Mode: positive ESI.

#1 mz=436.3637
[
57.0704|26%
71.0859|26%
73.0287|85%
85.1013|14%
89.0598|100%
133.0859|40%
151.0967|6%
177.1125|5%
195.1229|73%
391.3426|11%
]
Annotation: Assigned ions: 195.1229 C8H19O5+, 73.0287 C3H5O2+. C23H50NO6+; most likely C23H46O6 as [M+NH4]+. No structure assigned. Class: Carboxylic acids and derivatives. (p = 0.90). Retention time: 346 s.
Ranked candidates for C23H46O6 [M+NH4]+: CCCCCCCCCCCCCCOCCOCCOCCOCCOC=O (in silico) (0.21); other (0.79)

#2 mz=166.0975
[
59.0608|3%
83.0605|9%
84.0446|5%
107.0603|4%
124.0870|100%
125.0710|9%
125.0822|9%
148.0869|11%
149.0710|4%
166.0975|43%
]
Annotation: Main product ions: 148.0869 C8H10N3+, 124.0870 C6H10N3+, 83.0605 C4H7N2+. C8H12N3O+; most likely C8H11N3O as [M+H]+. No structure assigned. (p = 0.88). Retention time: 333 s.
Ranked candidates for C8H11N3O [M+H]+: N-(2,5-dimethylpyrimidin-4-yl)acetamide, CC(=O)Nc1nc(C)ncc1C (in silico) (0.09); CC(=O)Nc1cnc(C)nc1C (in silico) (0.04); CC(=O)Nc1nc(C)cnc1C (in silico) (0.04); other (0.83)

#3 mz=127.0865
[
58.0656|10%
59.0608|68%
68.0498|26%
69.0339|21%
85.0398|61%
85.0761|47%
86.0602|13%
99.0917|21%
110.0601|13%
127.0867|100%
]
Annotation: Peaks explained: 85.0761 C4H9N2+, 85.0398 C3H5N2O+, 59.0608 C2H7N2+. C6H11N2O+; most likely C6H10N2O as [M+H]+. No structure assigned. (p = 0.92). Retention time: 341 s.
Ranked candidates for C6H10N2O [M+H]+: 2,4-dimethyl-4,5-dihydro-1H-pyrimidin-6-one, CC1=NC(C)CC(=O)N1 (0.27); 2-methyl-1,4,5,6-tetrahydro-1,3-diazepin-7-one, CC1=NCCCC(=O)N1 (0.06); other (0.67)

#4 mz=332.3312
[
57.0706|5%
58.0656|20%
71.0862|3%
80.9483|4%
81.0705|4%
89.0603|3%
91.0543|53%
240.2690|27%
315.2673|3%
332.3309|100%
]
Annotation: Fragment formulas: 240.2690 C16H34N+, 91.0543 C7H7+, 58.0656 C3H8N+. [M]+ of C23H42N: Benzyl-dimethyl-tetradecylammonium, CCCCCCCCCCCCCC[N+](C)(C)Cc1ccccc1, or an isomer much like it. (p = 0.94). Retention time: 316 s.
Ranked candidates for C23H42N [M]+: Benzyl-dimethyl-tetradecylammonium, CCCCCCCCCCCCCC[N+](C)(C)Cc1ccccc1 (0.94); other (0.06)

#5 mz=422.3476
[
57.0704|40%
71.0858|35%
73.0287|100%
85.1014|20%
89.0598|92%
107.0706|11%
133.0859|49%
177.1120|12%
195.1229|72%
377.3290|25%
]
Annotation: Fragment formulas: 195.1229 C8H19O5+, 73.0287 C3H5O2+. C22H48NO6+; most likely C22H44O6 as [M+NH4]+. No structure assigned. Class: Carboxylic acids and derivatives. (p = 0.94). Retention time: 334 s.
Ranked candidates for C22H44O6 [M+NH4]+: CCCCCCCCCCCCCOCCOCCOCCOCCOC=O (in silico) (0.20); other (0.80)

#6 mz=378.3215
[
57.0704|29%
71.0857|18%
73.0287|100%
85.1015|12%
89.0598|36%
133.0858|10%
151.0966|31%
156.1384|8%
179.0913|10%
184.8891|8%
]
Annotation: Main product ions: 151.0966 C6H15O4+, 73.0287 C3H5O2+. C20H44NO5+; most likely C20H40O5 as [M+NH4]+. No structure assigned. (p = 0.97). Retention time: 336 s.
Ranked candidates for C20H40O5 [M+NH4]+: CCCCCCCCCCCCCOCCOCCOCCOC=O (in silico) (0.17); other (0.83)

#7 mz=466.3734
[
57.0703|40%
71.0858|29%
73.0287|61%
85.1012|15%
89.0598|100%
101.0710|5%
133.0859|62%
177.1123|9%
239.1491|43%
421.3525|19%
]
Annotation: Main product ions: 239.1491 C10H23O6+, 73.0287 C3H5O2+, 57.0703 C4H9+. C24H52NO7+; most likely C24H48O7 as [M+NH4]+. No structure assigned. (p = 0.90). Retention time: 332 s.
Ranked candidates for C24H48O7 [M+NH4]+: CCCCCCCCCCCCCC(=O)OCCOCCOCCOCCOCCO (0.07); CCCCCCCCCCCCCOCCOCCOCCOCCOCCOC=O (in silico) (0.07); CCCCCCCCCCCCOCCOCCOCCOCCOCCOC(C)=O (0.04); other (0.82)

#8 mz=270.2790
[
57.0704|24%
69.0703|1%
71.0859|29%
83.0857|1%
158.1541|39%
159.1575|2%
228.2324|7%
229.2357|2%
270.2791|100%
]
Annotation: Fragment formulas: 228.2324 C14H30NO+, 158.1541 C9H20NO+, 71.0859 C5H11+, 57.0704 C4H9+. C17H36NO+; most likely C17H35NO as [M+H]+. No structure assigned. (p = 0.97). Retention time: 322 s.
Ranked candidates for C17H35NO [M+H]+: N,N-bis(2-ethylhexyl)formamide, CCCCC(CC)CN(C=O)CC(CC)CCCC (0.28); N,N-dioctylformamide, CCCCCCCCN(C=O)CCCCCCCC (0.06); N-octylnonanamide, CCCCCCCCNC(=O)CCCCCCCC (0.04); other (0.62)

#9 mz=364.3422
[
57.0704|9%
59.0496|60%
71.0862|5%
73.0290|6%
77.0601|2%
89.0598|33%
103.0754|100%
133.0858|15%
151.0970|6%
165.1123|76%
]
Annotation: C20H46NO4+; most likely C20H42O4 as [M+NH4]+. No structure assigned. Class: Organooxygen compounds. (p = 0.95). Retention time: 339 s.
Ranked candidates for C20H42O4 [M+NH4]+: 1-[2-[2-(2-methoxyethoxy)ethoxy]ethoxy]tridecane, CCCCCCCCCCCCCOCCOCCOCCOC (0.49); CCCCCCCCCCCC(C)OCCOCCOCCOC (in silico) (0.04); other (0.47)

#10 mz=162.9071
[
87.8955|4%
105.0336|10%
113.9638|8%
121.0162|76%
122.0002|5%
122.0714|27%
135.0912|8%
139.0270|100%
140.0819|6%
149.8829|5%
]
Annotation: No annotation. Retention time: 318 s.

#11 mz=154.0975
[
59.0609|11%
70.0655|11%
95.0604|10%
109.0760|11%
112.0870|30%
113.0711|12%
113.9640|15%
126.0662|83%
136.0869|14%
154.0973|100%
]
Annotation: Fragment formulas: 136.0869 C7H10N3+, 126.0662 C5H8N3O+, 113.0711 C5H9N2O+, 112.0870 C5H10N3+, 70.0655 C4H8N+, 59.0609 C2H7N2+. C7H12N3O+; most likely C7H11N3O as [M+H]+. No structure assigned. (p = 0.85). Retention time: 353 s.
Ranked candidates for C7H11N3O [M+H]+: N-Acetylhistamine, CC(=O)NCCc1c[nH]cn1 (0.23); other (0.77)

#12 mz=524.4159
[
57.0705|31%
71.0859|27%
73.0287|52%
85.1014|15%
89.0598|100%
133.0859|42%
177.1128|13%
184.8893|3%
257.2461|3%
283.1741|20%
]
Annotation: Fragments: 283.1741 C12H27O7+, 73.0287 C3H5O2+, 71.0859 C5H11+, 57.0705 C4H9+. C27H58NO8+; most likely C27H54O8 as [M+NH4]+. No structure assigned. Class: Carboxylic acids and derivatives. (p = 0.96). Retention time: 343 s.
Ranked candidates for C27H54O8 [M+NH4]+: CCCCCCCCCCCCCCOCCOCCOCCOCCOCCOCCOC=O (in silico) (0.14); other (0.86)

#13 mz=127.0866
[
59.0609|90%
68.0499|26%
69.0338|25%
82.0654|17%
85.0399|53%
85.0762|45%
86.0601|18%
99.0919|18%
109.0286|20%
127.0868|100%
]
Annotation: C6H11N2O+; most likely C6H10N2O as [M+H]+. No structure assigned. (p = 0.91). Retention time: 318 s.
Ranked candidates for C6H10N2O [M+H]+: 2,4-dimethyl-4,5-dihydro-1H-pyrimidin-6-one, CC1=NC(C)CC(=O)N1 (0.27); 2-methyl-1,4,5,6-tetrahydro-1,3-diazepin-7-one, CC1=NCCCC(=O)N1 (0.06); other (0.67)

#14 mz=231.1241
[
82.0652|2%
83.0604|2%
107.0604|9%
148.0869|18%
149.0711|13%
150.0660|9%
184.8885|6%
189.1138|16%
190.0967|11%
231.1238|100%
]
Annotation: Assigned ions: 189.1138 C10H13N4+, 149.0711 C8H9N2O+, 148.0869 C8H10N3+. Ion formula C12H15N4O+; adduct and structure open. (p = 1.00). Retention time: 345 s.

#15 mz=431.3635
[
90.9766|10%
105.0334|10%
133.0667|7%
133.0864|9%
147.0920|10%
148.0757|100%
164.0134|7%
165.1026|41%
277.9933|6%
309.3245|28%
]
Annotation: Fragments: 165.1026 C9H13N2O+, 148.0757 C9H10NO+, 147.0920 C9H11N2+, 105.0334 C7H5O+. C27H47N2O2+; most likely C27H46N2O2 as [M+H]+. No structure assigned. Class: Benzene and substituted derivatives. (p = 0.92). Retention time: 352 s.
Ranked candidates for C27H46N2O2 [M+H]+: CCCCCCCCCCCCCCCCCC(=O)NCCNC(=O)c1ccccc1 (in silico) (0.21); other (0.79)

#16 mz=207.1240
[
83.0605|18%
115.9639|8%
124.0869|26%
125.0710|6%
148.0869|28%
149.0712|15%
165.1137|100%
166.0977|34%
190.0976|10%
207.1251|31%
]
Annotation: Fragments: 166.0977 C8H12N3O+, 165.1137 C8H13N4+. Ion formula C10H15N4O+; adduct and structure open. (p = 1.00). Retention time: 353 s.

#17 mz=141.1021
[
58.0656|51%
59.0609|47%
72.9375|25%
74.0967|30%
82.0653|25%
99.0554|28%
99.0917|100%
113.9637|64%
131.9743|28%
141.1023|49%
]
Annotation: Main product ions: 99.0917 C5H11N2+, 58.0656 C3H8N+. C7H13N2O+; most likely C7H12N2O as [M+H]+. No structure assigned. (p = 0.93). Retention time: 336 s.

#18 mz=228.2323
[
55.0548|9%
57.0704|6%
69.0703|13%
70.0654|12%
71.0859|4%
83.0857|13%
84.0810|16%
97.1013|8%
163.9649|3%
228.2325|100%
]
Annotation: Fragment formulas: 84.0810 C5H10N+, 83.0857 C6H11+, 69.0703 C5H9+. Ion formula C14H30NO+; adduct and structure open. (p = 1.00). Retention time: 321 s.

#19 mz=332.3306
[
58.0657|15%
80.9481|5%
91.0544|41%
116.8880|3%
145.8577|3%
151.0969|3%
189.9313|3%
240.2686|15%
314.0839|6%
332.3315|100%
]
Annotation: Fragments: 240.2686 C16H34N+, 91.0544 C7H7+. [M]+ of C23H42N: Benzyl-dimethyl-tetradecylammonium, CCCCCCCCCCCCCC[N+](C)(C)Cc1ccccc1, or an isomer much like it. (p = 0.93). Retention time: 337 s.
Ranked candidates for C23H42N [M]+: Benzyl-dimethyl-tetradecylammonium, CCCCCCCCCCCCCC[N+](C)(C)Cc1ccccc1 (0.93); other (0.07)

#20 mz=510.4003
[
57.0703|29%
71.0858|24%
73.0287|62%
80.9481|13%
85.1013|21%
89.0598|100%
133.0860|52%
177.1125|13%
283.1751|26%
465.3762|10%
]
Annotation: Fragment formulas: 89.0598 C4H9O2+, 73.0287 C3H5O2+. C26H56NO8+; most likely C26H52O8 as [M+NH4]+. No structure assigned. (p = 0.98). Retention time: 331 s.
Ranked candidates for C26H52O8 [M+NH4]+: CCCCCCCCCCCCCOCCOCCOCCOCCOCCOCCOC=O (in silico) (0.05); CCCCCCCCCCCCCC(=O)OCCOCCOCCOCCOCCOCCO (0.05); other (0.90)

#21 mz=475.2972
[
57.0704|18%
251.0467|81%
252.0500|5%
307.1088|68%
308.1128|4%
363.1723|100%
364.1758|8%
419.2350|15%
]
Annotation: Assigned ions: 363.1723 C20H28O4P+, 307.1088 C16H20O4P+, 251.0467 C12H12O4P+. C28H44O4P+; most likely C28H43O4P as [M+H]+. No structure assigned. Class: Organic phosphoric acids and derivatives. (p = 0.90). Retention time: 329 s.
Ranked candidates for C28H43O4P [M+H]+: bis(2,4-ditert-butylphenyl) hydrogen phosphate, CC(C)(C)c1ccc(OP(=O)(O)Oc2ccc(C(C)(C)C)cc2C(C)(C)C)c(C(C)(C)C)c1 (0.30); bis(2,6-ditert-butylphenyl) hydrogen phosphate, CC(C)(C)c1cccc(C(C)(C)C)c1OP(=O)(O)Oc1c(C(C)(C)C)cccc1C(C)(C)C (0.07); CC(C)(C)CC(C)(C)c1ccc(OP(=O)(O)Oc2ccc(C(C)(C)CC(C)(C)C)cc2)cc1 (0.04); bis(3,5-ditert-butylphenyl) hydrogen phosphate, CC(C)(C)c1cc(OP(=O)(O)Oc2cc(C(C)(C)C)cc(C(C)(C)C)c2)cc(C(C)(C)C)c1 (0.03); other (0.56)

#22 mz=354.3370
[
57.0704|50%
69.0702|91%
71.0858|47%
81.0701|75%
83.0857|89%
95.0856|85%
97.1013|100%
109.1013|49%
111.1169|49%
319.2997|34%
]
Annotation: Main product ions: 97.1013 C7H13+, 95.0856 C7H11+, 83.0857 C6H11+, 81.0701 C6H9+, 69.0702 C5H9+, 57.0704 C4H9+. Level 3: related to FA 22:1 amide, with +O (+15.9949 Da). Ion C22H44NO2+, neutral C22H43NO2. Suggests an extra oxygen (hydroxylated or oxidized form). The link is tentative. Retention time: 325 s.

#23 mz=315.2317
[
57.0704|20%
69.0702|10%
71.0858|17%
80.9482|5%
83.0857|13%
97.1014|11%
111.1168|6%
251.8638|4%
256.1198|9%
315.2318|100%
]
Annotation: Main product ions: 83.0857 C6H11+, 71.0858 C5H11+, 57.0704 C4H9+. Ion formula C21H31O2+; adduct and structure open. (p = 0.94). Retention time: 323 s.
Ranked candidates for C21H30O2 [M+H]+: delta9-Tetrahydrocannabinol, CCCCCc1cc(O)c2c(c1)OC(C)(C)C1CCC(C)=CC21 (0.13); other (0.87)

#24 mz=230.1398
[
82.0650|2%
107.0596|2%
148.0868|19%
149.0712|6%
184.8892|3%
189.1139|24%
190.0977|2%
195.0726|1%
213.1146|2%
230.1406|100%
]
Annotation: Assigned ions: 213.1146 C12H13N4+, 189.1139 C10H13N4+, 148.0868 C8H10N3+. Ion formula C12H16N5+; adduct and structure open. (p = 0.94). Retention time: 331 s.

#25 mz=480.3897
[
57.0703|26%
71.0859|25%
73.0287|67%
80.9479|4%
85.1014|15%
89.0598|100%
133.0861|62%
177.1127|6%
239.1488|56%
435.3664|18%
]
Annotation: Main product ions: 239.1488 C10H23O6+, 73.0287 C3H5O2+. C25H54NO7+; most likely C25H50O7 as [M+NH4]+. No structure assigned. (p = 0.94). Retention time: 344 s.
Ranked candidates for C25H50O7 [M+NH4]+: CCCCCCCCCCCCCCOCCOCCOCCOCCOCCOC=O (in silico) (0.11); CCCCCCCCCCCCCOCCOCCOCCOCCOCCOC(C)=O (0.05); other (0.84)

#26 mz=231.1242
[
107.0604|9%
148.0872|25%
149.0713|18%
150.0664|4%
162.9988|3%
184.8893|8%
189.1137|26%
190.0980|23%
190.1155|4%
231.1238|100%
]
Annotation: Fragments: 190.0980 C10H12N3O+, 189.1137 C10H13N4+, 150.0664 C7H8N3O+, 149.0713 C8H9N2O+, 148.0872 C8H10N3+, 107.0604 C6H7N2+. Ion formula C12H15N4O+; adduct and structure open. (p = 0.99). Retention time: 324 s.

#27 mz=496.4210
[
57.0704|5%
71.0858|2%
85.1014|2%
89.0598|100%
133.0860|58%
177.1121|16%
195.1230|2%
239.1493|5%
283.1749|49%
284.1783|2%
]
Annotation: Main product ions: 283.1749 C12H27O7+, 239.1493 C10H23O6+, 57.0704 C4H9+. C26H58NO7+; most likely C26H54O7 as [M+NH4]+. No structure assigned. (p = 0.91). Retention time: 322 s.
Ranked candidates for C26H54O7 [M+NH4]+: 3,6,9,12,15,18-Hexaoxadotriacontan-1-ol, CCCCCCCCCCCCCCOCCOCCOCCOCCOCCOCCO (0.30); CCCCCCCCCCCCC(C)OCCOCCOCCOCCOCCOCCO (in silico) (0.07); other (0.63)

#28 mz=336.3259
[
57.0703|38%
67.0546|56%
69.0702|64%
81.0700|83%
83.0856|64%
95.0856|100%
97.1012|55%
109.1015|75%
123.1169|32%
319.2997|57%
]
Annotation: Fragment formulas: 319.2997 C22H39O+, 109.1015 C8H13+, 95.0856 C7H11+, 83.0856 C6H11+, 81.0700 C6H9+, 69.0702 C5H9+. Ion formula C22H42NO+; adduct and structure open. (p = 0.99). Retention time: 327 s.

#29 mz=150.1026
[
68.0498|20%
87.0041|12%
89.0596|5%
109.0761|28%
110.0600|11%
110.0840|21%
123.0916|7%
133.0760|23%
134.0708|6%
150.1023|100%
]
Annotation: Fragment formulas: 133.0760 C8H9N2+, 123.0916 C7H11N2+, 109.0761 C6H9N2+, 68.0498 C4H6N+. Ion formula C8H12N3+; adduct and structure open. (p = 1.00). Retention time: 351 s.

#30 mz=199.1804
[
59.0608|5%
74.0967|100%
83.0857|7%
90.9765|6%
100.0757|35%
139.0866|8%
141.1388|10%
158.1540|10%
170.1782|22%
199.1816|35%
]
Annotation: Peaks explained: 158.1540 C9H20NO+, 141.1388 C8H17N2+, 100.0757 C5H10NO+, 83.0857 C6H11+, 74.0967 C4H12N+, 59.0608 C2H7N2+. C11H23N2O+; most likely C11H22N2O as [M+H]+. No structure assigned. (p = 0.85). Retention time: 349 s.
Ranked candidates for C11H22N2O [M+H]+: 3-cyclohexyl-1,1-diethylurea, CCN(CC)C(=O)NC1CCCCC1 (0.36); other (0.64)

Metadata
Source given for the study: environmental samples
Acquired on: Q Exactive
Preparation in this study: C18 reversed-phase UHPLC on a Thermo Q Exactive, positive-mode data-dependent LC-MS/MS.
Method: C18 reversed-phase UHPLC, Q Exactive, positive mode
Title: EMP 500 Metabolomics
Keywords: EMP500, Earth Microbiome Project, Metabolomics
